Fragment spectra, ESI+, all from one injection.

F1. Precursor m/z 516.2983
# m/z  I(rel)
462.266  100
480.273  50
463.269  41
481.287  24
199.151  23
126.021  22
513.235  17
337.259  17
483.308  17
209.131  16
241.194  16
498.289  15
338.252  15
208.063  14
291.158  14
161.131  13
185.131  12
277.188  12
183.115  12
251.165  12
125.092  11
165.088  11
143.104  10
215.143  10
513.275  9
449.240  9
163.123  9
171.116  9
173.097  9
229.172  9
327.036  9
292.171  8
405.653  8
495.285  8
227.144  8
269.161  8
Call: Composition C26H46NO7S+; not identified further. (p = 1.00). It comes off at 3.7 min.
Assigned peaks: 126.021 C2H8NO3S+ | 171.116 C13H15+ | 173.097 C12H13O+ | 199.151 C12H23S+ | 208.063 C7H14NO4S+ | 215.143 C15H19O+ | 241.194 C18H25+ | 291.158 C17H23O4+ | 337.259 C17H37O6+ | 462.266 C26H40NO4S+ (loss of 3 H2O) | 481.287 C26H43NO5S+• | 498.289 C26H44NO6S+ (loss of H2O)

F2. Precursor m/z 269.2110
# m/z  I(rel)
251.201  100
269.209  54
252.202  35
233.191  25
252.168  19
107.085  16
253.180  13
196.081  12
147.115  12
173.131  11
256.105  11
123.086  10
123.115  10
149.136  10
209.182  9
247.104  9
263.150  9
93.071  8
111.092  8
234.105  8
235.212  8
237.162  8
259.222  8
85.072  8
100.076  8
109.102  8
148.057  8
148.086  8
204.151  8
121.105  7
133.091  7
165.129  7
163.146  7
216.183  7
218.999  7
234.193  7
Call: Composition C16H29O3+; not identified further. (p = 0.97). It comes off at 4.4 min.
Assigned peaks: 93.071 C7H9+ | 107.085 C8H11+ | 109.102 C8H13+ | 233.191 C16H25O+ (loss of 2 H2O) | 251.201 C16H27O2+ (loss of H2O) | 253.180 C15H25O3+ (loss of CH4) | 269.209 C16H29O3+ (precursor)

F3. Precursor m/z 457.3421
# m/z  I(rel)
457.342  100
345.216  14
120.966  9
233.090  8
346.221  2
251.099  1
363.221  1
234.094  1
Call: Tris(2-ethylhexyl)phosphate, C24H51O4P, [M+Na]+, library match (level 2). SMILES CCCCC(CC)COP(=O)(OCC(CC)CCCC)OCC(CC)CCCC. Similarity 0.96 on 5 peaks. It comes off at 8.7 min.
Assigned peaks: 345.216 C16H35NaO4P+ | 457.342 C24H51NaO4P+ (precursor)

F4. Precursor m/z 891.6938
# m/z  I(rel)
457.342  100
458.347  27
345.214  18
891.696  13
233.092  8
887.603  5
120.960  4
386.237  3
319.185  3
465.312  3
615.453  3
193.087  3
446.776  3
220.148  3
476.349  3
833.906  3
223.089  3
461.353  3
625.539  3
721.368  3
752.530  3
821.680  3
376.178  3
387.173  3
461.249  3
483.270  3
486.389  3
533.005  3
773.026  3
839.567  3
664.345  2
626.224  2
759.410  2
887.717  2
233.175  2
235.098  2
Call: Composition C48H102NaO8P2+; not identified further. Class: Organic phosphoric acids and derivatives. (p = 0.99). It comes off at 8.8 min.
